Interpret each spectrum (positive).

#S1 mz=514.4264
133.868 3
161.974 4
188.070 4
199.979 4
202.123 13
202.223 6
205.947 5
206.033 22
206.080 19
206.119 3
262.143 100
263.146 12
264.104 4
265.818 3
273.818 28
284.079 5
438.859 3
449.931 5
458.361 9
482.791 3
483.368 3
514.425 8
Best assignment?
Unknown. Observed at 31.7 min.

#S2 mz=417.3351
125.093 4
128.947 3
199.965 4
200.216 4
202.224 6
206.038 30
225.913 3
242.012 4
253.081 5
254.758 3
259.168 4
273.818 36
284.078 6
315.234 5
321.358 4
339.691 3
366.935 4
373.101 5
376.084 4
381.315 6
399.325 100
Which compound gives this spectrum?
Unassigned. Observed at 32.1 min.

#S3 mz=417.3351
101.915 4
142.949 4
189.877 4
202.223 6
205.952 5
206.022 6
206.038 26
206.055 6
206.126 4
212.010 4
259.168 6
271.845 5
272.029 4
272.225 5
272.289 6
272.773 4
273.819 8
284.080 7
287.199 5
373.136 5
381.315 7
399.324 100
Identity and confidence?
Unknown. Observed at 31.8 min.

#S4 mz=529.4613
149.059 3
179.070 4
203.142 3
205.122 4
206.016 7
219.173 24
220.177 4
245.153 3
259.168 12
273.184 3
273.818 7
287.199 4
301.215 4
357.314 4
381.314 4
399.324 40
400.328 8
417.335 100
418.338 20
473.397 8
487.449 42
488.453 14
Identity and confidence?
Not annotated. Observed at 29.9 min.

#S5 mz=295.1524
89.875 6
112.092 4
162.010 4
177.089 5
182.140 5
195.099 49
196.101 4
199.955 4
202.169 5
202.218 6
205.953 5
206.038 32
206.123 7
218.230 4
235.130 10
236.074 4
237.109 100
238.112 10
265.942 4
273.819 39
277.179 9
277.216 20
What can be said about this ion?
No confident match or formula. Observed at 31.6 min.

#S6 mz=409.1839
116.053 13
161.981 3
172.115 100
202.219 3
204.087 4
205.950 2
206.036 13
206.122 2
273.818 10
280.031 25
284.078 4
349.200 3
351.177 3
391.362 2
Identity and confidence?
Not annotated. Observed at 33.0 min.

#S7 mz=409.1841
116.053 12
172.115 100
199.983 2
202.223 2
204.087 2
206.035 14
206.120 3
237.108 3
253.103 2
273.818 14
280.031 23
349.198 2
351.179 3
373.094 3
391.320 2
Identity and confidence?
Not annotated. Observed at 32.9 min.

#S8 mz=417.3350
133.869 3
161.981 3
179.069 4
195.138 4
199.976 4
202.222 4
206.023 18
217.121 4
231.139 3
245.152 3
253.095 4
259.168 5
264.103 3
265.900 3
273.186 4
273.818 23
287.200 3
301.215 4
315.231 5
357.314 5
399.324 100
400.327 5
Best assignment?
No confident match or formula. Observed at 30.2 min.

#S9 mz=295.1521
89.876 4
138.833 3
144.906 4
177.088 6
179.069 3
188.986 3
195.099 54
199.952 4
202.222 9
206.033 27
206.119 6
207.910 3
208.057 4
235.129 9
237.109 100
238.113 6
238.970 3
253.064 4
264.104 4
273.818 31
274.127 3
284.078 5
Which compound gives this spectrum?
No confident match or formula. Observed at 34.1 min.

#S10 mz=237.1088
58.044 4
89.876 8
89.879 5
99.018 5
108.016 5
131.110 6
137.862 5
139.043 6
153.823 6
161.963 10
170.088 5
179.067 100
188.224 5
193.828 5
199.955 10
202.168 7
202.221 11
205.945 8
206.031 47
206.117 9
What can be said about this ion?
Not annotated. Observed at 34.2 min.

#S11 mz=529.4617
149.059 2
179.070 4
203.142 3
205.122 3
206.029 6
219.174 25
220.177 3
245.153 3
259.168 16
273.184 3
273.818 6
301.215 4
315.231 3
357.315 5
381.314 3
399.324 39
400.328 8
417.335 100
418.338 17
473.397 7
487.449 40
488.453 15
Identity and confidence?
Unassigned. Observed at 30.6 min.

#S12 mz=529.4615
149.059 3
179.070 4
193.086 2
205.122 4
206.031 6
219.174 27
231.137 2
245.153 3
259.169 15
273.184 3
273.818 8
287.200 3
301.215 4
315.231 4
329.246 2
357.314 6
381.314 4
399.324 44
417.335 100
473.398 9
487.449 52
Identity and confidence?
Unknown. Observed at 30.4 min.

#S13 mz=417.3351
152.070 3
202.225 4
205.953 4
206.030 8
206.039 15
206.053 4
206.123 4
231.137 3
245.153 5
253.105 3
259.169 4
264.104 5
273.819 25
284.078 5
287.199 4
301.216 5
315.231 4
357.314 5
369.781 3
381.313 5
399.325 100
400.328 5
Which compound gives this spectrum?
No confident match or formula. Observed at 31.3 min.

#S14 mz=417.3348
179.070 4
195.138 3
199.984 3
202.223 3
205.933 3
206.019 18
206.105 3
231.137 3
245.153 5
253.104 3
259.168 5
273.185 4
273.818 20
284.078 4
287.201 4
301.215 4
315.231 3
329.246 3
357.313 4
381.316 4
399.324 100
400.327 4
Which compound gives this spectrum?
Not annotated. Observed at 29.9 min.

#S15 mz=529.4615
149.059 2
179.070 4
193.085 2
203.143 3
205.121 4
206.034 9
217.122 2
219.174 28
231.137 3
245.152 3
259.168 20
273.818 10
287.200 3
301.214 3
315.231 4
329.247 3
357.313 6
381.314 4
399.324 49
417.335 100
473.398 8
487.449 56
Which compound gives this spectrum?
No annotation. Observed at 31.0 min.

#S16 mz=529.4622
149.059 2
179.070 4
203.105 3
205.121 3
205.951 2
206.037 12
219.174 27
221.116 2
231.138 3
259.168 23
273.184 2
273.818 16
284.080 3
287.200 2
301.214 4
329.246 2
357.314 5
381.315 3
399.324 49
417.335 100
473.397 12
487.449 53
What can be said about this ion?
No confident match or formula. Observed at 32.3 min.

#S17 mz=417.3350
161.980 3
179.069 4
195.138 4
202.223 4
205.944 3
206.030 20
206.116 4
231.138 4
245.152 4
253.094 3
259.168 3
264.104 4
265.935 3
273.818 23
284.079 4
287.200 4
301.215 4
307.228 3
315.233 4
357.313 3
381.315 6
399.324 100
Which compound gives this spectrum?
No annotation. Observed at 30.9 min.

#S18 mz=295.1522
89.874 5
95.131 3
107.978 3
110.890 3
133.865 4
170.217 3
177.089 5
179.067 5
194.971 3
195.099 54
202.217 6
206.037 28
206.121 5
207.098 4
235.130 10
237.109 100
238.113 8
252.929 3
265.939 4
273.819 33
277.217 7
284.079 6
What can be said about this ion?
No annotation. Observed at 33.9 min.

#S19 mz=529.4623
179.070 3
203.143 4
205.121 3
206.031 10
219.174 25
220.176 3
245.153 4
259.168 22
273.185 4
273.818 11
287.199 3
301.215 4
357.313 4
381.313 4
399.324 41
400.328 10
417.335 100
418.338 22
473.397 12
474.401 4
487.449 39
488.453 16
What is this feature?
Not annotated. Observed at 32.2 min.

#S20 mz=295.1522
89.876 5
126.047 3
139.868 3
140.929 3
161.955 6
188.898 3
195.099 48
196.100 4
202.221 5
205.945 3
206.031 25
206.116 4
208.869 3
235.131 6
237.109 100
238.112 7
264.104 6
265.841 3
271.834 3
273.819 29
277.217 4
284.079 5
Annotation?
Unknown. Observed at 34.4 min.

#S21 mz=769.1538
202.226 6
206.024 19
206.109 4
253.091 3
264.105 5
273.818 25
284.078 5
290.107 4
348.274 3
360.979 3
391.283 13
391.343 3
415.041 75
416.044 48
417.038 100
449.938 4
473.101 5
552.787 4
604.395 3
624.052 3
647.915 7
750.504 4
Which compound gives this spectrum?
No annotation. Observed at 29.5 min.

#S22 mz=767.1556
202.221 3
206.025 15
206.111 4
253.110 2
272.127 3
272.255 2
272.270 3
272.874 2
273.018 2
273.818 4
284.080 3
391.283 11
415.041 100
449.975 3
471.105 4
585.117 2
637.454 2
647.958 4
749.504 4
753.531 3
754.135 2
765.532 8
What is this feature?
Not annotated. Observed at 29.2 min.

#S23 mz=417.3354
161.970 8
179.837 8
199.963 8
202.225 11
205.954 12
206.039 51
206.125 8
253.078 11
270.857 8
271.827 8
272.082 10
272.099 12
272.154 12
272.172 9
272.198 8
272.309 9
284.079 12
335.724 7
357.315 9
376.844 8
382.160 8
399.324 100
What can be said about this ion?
No confident match or formula. Observed at 32.4 min.

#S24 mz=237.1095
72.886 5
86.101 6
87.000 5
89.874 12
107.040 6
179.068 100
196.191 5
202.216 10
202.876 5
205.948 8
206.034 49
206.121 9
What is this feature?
No annotation. Observed at 34.0 min.

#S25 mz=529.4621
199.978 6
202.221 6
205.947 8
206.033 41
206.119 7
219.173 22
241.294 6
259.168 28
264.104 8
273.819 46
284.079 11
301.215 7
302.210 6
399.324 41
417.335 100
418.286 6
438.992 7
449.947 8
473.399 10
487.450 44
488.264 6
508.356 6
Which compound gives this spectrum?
No confident match or formula. Observed at 32.8 min.

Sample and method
Acquired on: LTQ Orbitrap
This injection: run type: blank
Study: Exploring the Chemical Space of Seaweeds and Microalgae Using Comparative Metabolomics
Tags: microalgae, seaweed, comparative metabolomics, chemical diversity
